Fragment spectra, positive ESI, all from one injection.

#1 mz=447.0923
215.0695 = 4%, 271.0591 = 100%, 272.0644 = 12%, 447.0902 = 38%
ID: Ion C21H19O11+, likely [M+H]+ of C21H18O11; structure open. Likely class: Isoflavonoids. Observed at 2.3 min.
Fragment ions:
- 447.0902 C21H19O11+ (precursor)
- 271.0591 C15H11O5+ loss of C6H8O6

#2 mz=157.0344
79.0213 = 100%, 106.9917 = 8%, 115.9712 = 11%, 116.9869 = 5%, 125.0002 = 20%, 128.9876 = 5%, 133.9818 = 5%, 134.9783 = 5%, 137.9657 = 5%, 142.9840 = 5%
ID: The ion is C4H13O2S2+. Observed at 1.5 min.
Fragment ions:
- 79.0213 C2H7OS+ loss of C2H6OS

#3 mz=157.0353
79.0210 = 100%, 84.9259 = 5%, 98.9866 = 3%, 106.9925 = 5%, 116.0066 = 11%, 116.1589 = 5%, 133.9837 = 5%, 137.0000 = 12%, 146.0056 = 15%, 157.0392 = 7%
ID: The ion is C4H13O2S2+. Observed at 2.7 min.
Fragment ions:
- 79.0210 C2H7OS+ loss of C2H6OS

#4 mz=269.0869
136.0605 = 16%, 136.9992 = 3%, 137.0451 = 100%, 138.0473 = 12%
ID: Inosine, O=c1nc[nH]c2c1ncn2C1OC(CO)C(O)C1O; C10H12N4O5, [M+H]+. No standard was run. Likely class: Purine nucleosides. Observed at 1.1 min.
Candidates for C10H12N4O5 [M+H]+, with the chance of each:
- Inosine, O=c1nc[nH]c2c1ncn2C1OC(CO)C(O)C1O 91%
- none of these 9%
Fragment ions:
- 137.0451 C5H5N4O+ loss of C5H8O4
- 136.0605 C4H10NO4+ loss of C6H3N3O

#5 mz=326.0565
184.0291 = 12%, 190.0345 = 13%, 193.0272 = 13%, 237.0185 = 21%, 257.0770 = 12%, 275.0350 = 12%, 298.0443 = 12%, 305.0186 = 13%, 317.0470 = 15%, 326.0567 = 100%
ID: Unassigned. Observed at 0.7 min.

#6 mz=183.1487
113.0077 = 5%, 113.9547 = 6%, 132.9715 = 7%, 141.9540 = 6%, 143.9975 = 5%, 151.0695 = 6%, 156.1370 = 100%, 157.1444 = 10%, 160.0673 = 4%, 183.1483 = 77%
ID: Ion C10H19N2O+, likely [M+H]+ of C10H18N2O; structure open. Observed at 2.6 min.
Candidates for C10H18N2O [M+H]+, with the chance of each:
- 2-methyl-2-(oxolan-2-ylmethylamino)butanenitrile, CCC(C)(C#N)NCC1CCCO1 4%
- 2-(oxolan-2-ylmethylamino)pentanenitrile, CCCC(C#N)NCC1CCCO1 3%
- CN(CC1CCCO1)C(C)(C)C#N 3%
- none of these 90%
Fragment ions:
- 183.1483 C10H19N2O+ (precursor)
- 156.1370 C9H18NO+ loss of HCN

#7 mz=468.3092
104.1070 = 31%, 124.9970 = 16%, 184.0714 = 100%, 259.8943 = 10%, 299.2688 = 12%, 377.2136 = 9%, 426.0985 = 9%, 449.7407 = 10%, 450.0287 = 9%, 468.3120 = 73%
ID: LPC 14:0, C22H46NO7P, [M+H]+; lysophosphatidylcholine by its class-specific fragments. Observed at 3.7 min.
Fragment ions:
- 468.3120 C22H47NO7P+ (precursor)
- 184.0714 C5H15NO4P+
- 104.1070 C5H14NO+

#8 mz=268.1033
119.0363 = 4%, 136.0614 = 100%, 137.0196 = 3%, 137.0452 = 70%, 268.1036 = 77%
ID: The ion is C10H14N5O4+. Likely class: Purine nucleosides. Observed at 0.9 min.
Fragment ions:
- 268.1036 C10H14N5O4+ (precursor)
- 137.0452 C5H5N4O+ loss of C5H9NO3
- 136.0614 C5H6N5+ loss of C5H8O4

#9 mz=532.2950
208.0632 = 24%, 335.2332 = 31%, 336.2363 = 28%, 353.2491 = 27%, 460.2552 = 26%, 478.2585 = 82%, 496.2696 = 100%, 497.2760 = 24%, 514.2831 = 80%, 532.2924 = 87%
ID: Ion C26H46NO8S+, likely [M+H]+ of C26H45NO8S; structure open. Likely class: Steroids and steroid derivatives. Observed at 2.4 min.
Fragment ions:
- 532.2924 C26H46NO8S+ (precursor)
- 514.2831 C26H44NO7S+ loss of H2O
- 497.2760 C26H43NO6S+•
- 496.2696 C26H42NO6S+ loss of 2 H2O
- 478.2585 C26H40NO5S+ loss of 3 H2O
- 353.2491 C21H37O2S+ loss of C5H9NO6
- 335.2332 C24H31O+ loss of C2H15NO7S
- 208.0632 C7H14NO4S+

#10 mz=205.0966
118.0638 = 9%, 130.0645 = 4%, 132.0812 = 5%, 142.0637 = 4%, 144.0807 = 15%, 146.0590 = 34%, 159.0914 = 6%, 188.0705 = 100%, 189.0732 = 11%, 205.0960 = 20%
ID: Neutral formula C11H12N2O2 ([M+H]+); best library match Tryptophan, SMILES NC(Cc1c[nH]c2ccccc12)C(=O)O. Ambiguous: O=C(O)CNCc1c[nH]c2ccccc12 fits too. Observed at 1.8 min.
Fragment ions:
- 205.0960 C11H13N2O2+ (precursor)
- 188.0705 C11H10NO2+ loss of NH3
- 159.0914 C10H11N2+ loss of CH2O2
- 146.0590 C9H8NO+ loss of C2H5NO
- 144.0807 C10H10N+ loss of CH3NO2
- 142.0637 C10H8N+ loss of CH5NO2
- 132.0812 C9H10N+ loss of C2H3NO2
- 130.0645 C9H8N+ loss of C2H5NO2
- 118.0638 C8H8N+ loss of C3H5NO2

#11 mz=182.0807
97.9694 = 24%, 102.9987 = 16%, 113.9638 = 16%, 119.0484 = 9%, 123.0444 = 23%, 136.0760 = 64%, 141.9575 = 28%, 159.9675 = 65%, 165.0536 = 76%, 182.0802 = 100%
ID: Tyrosine, NC(Cc1ccc(O)cc1)C(=O)O; C9H11NO3, [M+H]+. No standard was run. Likely class: Carboxylic acids and derivatives. Observed at 0.5 min.
Candidates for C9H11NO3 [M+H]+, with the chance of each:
- Tyrosine, NC(Cc1ccc(O)cc1)C(=O)O 91%
- none of these 9%
Fragment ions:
- 182.0802 C9H12NO3+ (precursor)
- 165.0536 C9H9O3+ loss of NH3
- 136.0760 C8H10NO+ tyrosine immonium
- 123.0444 C7H7O2+ loss of C2H5NO
- 119.0484 C8H7O+ loss of CH5NO2

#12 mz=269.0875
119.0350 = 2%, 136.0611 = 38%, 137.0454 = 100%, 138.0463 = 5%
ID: Inosine, O=c1nc[nH]c2c1ncn2C1OC(CO)C(O)C1O; C10H12N4O5, [M+H]+. No standard was run. Likely class: Purine nucleosides. Observed at 1.1 min.
Candidates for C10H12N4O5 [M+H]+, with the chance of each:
- Inosine, O=c1nc[nH]c2c1ncn2C1OC(CO)C(O)C1O 91%
- none of these 9%
Fragment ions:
- 137.0454 C5H5N4O+ loss of C5H8O4
- 136.0611 C4H10NO4+ loss of C6H3N3O

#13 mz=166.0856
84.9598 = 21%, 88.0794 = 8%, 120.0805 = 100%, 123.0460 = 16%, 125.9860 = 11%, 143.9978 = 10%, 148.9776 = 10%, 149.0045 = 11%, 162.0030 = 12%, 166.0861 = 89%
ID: Ion C9H12NO2+, likely [M+H]+ of C9H11NO2; structure open. Observed at 0.6 min.
Candidates, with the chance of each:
- Phenylalanine, NC(Cc1ccccc1)C(=O)O as [M+H]+ 13%
- Cinnamic acid, O=C(O)C=Cc1ccccc1 as [M+NH4]+ 4%
- none of these 83%
Fragment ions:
- 166.0861 C9H12NO2+ (precursor)
- 120.0805 C8H10N+ loss of CH2O2

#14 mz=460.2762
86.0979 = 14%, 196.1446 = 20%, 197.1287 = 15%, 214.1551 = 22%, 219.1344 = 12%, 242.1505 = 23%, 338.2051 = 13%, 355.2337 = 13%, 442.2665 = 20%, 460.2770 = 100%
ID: Ion C20H38N5O7+, likely [M+H]+ of C20H37N5O7; structure open. Observed at 2.0 min.
Fragment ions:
- 460.2770 C20H38N5O7+ (precursor)
- 442.2665 C20H36N5O6+ loss of H2O
- 355.2337 C17H31N4O4+ loss of C3H7NO3
- 338.2051 C17H28N3O4+ loss of C3H10N2O3
- 219.1344 C9H19N2O4+
- 214.1551 C10H20N3O2+
- 197.1287 C10H17N2O2+
- 196.1446 C10H18N3O+

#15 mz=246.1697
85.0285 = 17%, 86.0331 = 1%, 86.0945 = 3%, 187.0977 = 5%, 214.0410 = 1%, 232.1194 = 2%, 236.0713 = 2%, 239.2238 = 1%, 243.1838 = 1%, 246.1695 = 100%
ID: The ion is C12H24NO4+. Observed at 2.0 min.
Fragment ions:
- 246.1695 C12H24NO4+ (precursor)
- 85.0285 C4H5O2+ loss of C8H19NO2

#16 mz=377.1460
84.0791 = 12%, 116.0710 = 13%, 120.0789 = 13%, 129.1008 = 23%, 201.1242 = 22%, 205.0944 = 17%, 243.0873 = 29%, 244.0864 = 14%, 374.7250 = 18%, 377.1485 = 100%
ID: Unknown. Observed at 2.1 min.

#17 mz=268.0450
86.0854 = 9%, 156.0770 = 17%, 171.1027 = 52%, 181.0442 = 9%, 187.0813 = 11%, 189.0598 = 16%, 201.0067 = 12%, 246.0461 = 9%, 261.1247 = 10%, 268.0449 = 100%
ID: No annotation. Observed at 2.0 min.

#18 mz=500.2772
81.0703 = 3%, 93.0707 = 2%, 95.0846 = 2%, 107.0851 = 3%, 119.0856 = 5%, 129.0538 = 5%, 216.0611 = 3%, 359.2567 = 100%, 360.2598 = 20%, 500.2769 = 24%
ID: Fragments are those of a lysophosphatidylethanolamine. Mass fits LPE 20:5, C25H42NO7P, as [M+H]+. Observed at 3.7 min.
Fragment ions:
- 500.2769 C25H43NO7P+ (precursor)
- 359.2567 C23H35O3+ loss of C2H8NO4P
- 129.0538 C6H9O3+
- 119.0856 C9H11+

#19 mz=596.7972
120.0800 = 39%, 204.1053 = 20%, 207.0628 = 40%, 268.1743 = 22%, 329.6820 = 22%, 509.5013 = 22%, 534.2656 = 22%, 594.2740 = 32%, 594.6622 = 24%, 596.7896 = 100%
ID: Unassigned. Observed at 2.2 min.

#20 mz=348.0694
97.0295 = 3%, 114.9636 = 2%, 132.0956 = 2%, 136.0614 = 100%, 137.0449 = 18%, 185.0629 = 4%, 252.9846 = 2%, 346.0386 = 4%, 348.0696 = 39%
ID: adenosine 5'-monophosphate, Nc1ncnc2c1ncn2C1OC(COP(=O)(O)O)C(O)C1O or a close isomer (C10H14N5O7P, [M+H]+). Observed at 0.4 min.
Candidates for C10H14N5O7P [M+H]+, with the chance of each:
- adenosine 5'-monophosphate, Nc1ncnc2c1ncn2C1OC(COP(=O)(O)O)C(O)C1O 46%
- 2'-Adenylic acid, Nc1ncnc2c1ncn2C1OC(CO)C(O)C1OP(=O)(O)O 12%
- 3'-AMP, Nc1ncnc2c1ncn2C1OC(CO)C(OP(=O)(O)O)C1O 11%
- 7-(5-O-phosphono-ribofuranosyl)-7H-purin-2-amine, N=c1nc2ncn(C3OC(COP(=O)(O)O)C(O)C3O)c2c[nH]1 5%
- none of these 26%
Fragment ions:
- 348.0696 C10H15N5O7P+ (precursor)
- 136.0614 C5H6N5+

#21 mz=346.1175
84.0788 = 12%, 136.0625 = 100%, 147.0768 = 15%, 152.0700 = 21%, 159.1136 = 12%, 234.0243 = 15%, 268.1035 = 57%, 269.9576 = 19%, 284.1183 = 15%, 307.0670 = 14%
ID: Unassigned. Observed at 0.9 min.

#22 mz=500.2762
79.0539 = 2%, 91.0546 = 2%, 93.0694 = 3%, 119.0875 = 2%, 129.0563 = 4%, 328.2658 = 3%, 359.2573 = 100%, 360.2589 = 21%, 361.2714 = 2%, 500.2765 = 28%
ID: lysophosphatidylethanolamine; LPE 20:5; C25H42NO7P; [M+H]+. Observed at 3.7 min.
Fragment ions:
- 500.2765 C25H43NO7P+ (precursor)
- 359.2573 C23H35O3+ loss of C2H8NO4P

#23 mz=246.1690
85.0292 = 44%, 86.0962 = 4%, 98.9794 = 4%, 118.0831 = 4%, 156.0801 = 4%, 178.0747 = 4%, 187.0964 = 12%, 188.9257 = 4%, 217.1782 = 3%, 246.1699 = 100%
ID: The ion is C12H24NO4+. Observed at 2.0 min.
Fragment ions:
- 246.1699 C12H24NO4+ (precursor)
- 187.0964 C9H15O4+ loss of C3H9N
- 86.0962 C5H12N+ loss of C7H12O4
- 85.0292 C4H5O2+ loss of C8H19NO2

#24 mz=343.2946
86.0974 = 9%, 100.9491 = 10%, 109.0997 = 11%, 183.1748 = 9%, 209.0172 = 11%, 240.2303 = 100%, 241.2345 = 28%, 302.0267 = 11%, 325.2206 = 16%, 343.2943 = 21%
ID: The ion is C19H39N2O3+. Likely class: Carboxylic acids and derivatives. Observed at 3.1 min.
Fragment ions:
- 343.2943 C19H39N2O3+ (precursor)
- 240.2303 C15H30NO+ loss of C4H9NO2
- 183.1748 C12H23O+ loss of C7H16N2O2
- 109.0997 C8H13+

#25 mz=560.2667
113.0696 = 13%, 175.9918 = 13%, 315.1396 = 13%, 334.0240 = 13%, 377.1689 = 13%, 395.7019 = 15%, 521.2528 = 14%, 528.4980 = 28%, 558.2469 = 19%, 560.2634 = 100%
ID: No annotation. Observed at 2.7 min.

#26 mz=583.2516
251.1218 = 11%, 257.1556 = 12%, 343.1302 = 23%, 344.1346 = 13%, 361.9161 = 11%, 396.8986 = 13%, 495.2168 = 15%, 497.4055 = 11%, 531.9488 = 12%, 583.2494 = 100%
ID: No annotation. Observed at 3.3 min.

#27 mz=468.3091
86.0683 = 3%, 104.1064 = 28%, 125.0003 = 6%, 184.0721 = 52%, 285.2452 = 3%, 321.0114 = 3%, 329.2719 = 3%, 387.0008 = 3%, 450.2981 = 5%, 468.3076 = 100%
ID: LPC 14:0, C22H46NO7P, [M+H]+; lysophosphatidylcholine by its class-specific fragments. Observed at 3.7 min.
Fragment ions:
- 468.3076 C22H47NO7P+ (precursor)
- 450.2981 C22H45NO6P+ loss of H2O
- 184.0721 C5H15NO4P+
- 125.0003 C2H6O4P+
- 104.1064 C5H14NO+

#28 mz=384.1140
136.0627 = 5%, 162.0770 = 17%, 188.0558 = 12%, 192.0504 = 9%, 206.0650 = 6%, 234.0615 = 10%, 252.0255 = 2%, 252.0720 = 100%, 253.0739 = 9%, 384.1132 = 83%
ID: Level 2: S-N6-succinyladenosine | C14H17N5O8 | [M+H]+ | O=C(O)CC(Nc1ncnc2c1ncn2C1OC(CO)C(O)C1O)C(=O)O. Belongs to Nucleosides, nucleotides, and analogues > Purine nucleosides. Observed at 1.8 min.
Fragment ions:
- 384.1132 C14H18N5O8+ (precursor)
- 252.0720 C9H10N5O4+ loss of C5H8O4
- 162.0770 C7H8N5+

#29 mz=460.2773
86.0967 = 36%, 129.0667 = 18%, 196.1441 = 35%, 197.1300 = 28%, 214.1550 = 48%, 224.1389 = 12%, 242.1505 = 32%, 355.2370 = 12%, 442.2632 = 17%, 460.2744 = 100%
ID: Ion C20H38N5O7+, likely [M+H]+ of C20H37N5O7; structure open. Observed at 2.0 min.
Fragment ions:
- 460.2744 C20H38N5O7+ (precursor)
- 442.2632 C20H36N5O6+ loss of H2O
- 224.1389 C11H18N3O2+
- 214.1550 C10H20N3O2+
- 196.1441 C10H18N3O+
- 86.0967 C5H12N+

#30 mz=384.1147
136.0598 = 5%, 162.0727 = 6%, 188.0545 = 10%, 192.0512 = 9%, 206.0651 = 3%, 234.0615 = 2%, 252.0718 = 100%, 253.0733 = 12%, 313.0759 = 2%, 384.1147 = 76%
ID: [M+H]+ of C14H17N5O8. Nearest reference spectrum S-N6-succinyladenosine, O=C(O)CC(Nc1ncnc2c1ncn2C1OC(CO)C(O)C1O)C(=O)O; the fit is partial, so an isomer is as likely. Observed at 1.7 min.
Fragment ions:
- 384.1147 C14H18N5O8+ (precursor)
- 252.0718 C9H10N5O4+ loss of C5H8O4
- 192.0512 C7H6N5O2+ loss of C7H12O6
- 136.0598 C4H10NO4+

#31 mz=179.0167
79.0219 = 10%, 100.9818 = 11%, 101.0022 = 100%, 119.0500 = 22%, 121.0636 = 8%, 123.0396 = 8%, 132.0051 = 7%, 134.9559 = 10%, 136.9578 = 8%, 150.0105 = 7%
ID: The ion is C4H12NaO2S2+. Another ion of the same compound would help confirm this. Observed at 1.6 min.
Fragment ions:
- 101.0022 C2H6NaOS+ loss of C2H6OS
- 79.0219 C2H7OS+ loss of C2H5NaOS

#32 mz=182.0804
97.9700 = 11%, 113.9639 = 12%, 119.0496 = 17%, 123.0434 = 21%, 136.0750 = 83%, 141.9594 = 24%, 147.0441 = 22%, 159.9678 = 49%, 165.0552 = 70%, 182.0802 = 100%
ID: Tyrosine, NC(Cc1ccc(O)cc1)C(=O)O; C9H11NO3, [M+H]+. No standard was run. Likely class: Carboxylic acids and derivatives. Observed at 0.4 min.
Candidates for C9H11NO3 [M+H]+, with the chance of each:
- Tyrosine, NC(Cc1ccc(O)cc1)C(=O)O 91%
- none of these 9%
Fragment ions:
- 182.0802 C9H12NO3+ (precursor)
- 165.0552 C9H9O3+ loss of NH3
- 147.0441 C9H7O2+ loss of H2O + NH3
- 136.0750 C8H10NO+ tyrosine immonium
- 123.0434 C7H7O2+ loss of C2H5NO
- 119.0496 C8H7O+ loss of CH5NO2

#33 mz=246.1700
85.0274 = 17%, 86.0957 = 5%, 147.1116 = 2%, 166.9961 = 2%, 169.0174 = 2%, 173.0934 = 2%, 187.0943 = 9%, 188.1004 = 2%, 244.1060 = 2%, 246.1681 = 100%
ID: The ion is C12H24NO4+. Observed at 2.0 min.
Fragment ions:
- 246.1681 C12H24NO4+ (precursor)
- 187.0943 C9H15O4+ loss of C3H9N
- 86.0957 C5H12N+ loss of C7H12O4
- 85.0274 C4H5O2+ loss of C8H19NO2

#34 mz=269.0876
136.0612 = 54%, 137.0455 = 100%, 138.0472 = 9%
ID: Inosine, O=c1nc[nH]c2c1ncn2C1OC(CO)C(O)C1O; C10H12N4O5, [M+H]+. No standard was run. Likely class: Purine nucleosides. Observed at 1.0 min.
Candidates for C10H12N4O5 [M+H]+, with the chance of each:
- Inosine, O=c1nc[nH]c2c1ncn2C1OC(CO)C(O)C1O 91%
- none of these 9%
Fragment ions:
- 137.0455 C5H5N4O+ loss of C5H8O4

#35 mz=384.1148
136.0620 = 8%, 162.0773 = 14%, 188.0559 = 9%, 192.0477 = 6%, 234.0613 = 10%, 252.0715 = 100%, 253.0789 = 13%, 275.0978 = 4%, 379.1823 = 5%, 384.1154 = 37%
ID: Formula C14H17N5O8, ion [M+H]+. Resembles S-N6-succinyladenosine (O=C(O)CC(Nc1ncnc2c1ncn2C1OC(CO)C(O)C1O)C(=O)O) but not peak for peak; possibly an isomer. Class: Nucleosides, nucleotides, and analogues / Purine nucleosides. Observed at 1.7 min.
Fragment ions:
- 384.1154 C14H18N5O8+ (precursor)
- 252.0715 C9H10N5O4+ loss of C5H8O4
- 162.0773 C7H8N5+
- 136.0620 C5H6N5+

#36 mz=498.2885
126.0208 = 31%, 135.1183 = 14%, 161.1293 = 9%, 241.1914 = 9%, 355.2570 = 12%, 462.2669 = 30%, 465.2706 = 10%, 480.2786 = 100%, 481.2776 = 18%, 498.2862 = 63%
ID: The ion is C26H44NO6S+. Observed at 2.6 min.
Fragment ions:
- 498.2862 C26H44NO6S+ (precursor)
- 480.2786 C26H42NO5S+ loss of H2O
- 462.2669 C26H40NO4S+ loss of 2 H2O
- 126.0208 C2H8NO3S+

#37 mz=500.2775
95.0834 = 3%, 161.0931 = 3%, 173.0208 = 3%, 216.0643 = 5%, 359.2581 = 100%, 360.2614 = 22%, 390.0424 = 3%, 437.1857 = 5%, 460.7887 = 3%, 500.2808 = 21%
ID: Level 3: LPE 20:5 | C25H42NO7P | [M+H]+. Observed at 3.7 min.
Fragment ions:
- 500.2808 C25H43NO7P+ (precursor)
- 359.2581 C23H35O3+ loss of C2H8NO4P
- 216.0643 C12H10NO3+

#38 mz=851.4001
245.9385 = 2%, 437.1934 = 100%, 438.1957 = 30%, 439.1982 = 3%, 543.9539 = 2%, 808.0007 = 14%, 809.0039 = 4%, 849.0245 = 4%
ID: No confident match or formula. Observed at 3.6 min.

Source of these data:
Organism: Mus musculus
Instrument: Bruker impact HD (Q-TOF)
Study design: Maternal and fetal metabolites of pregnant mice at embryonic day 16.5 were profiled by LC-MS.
Time: embryonic day 16.5
Title: Maternal and fetal metabolites GF/SPF E16.5 (mouse)
MassIVE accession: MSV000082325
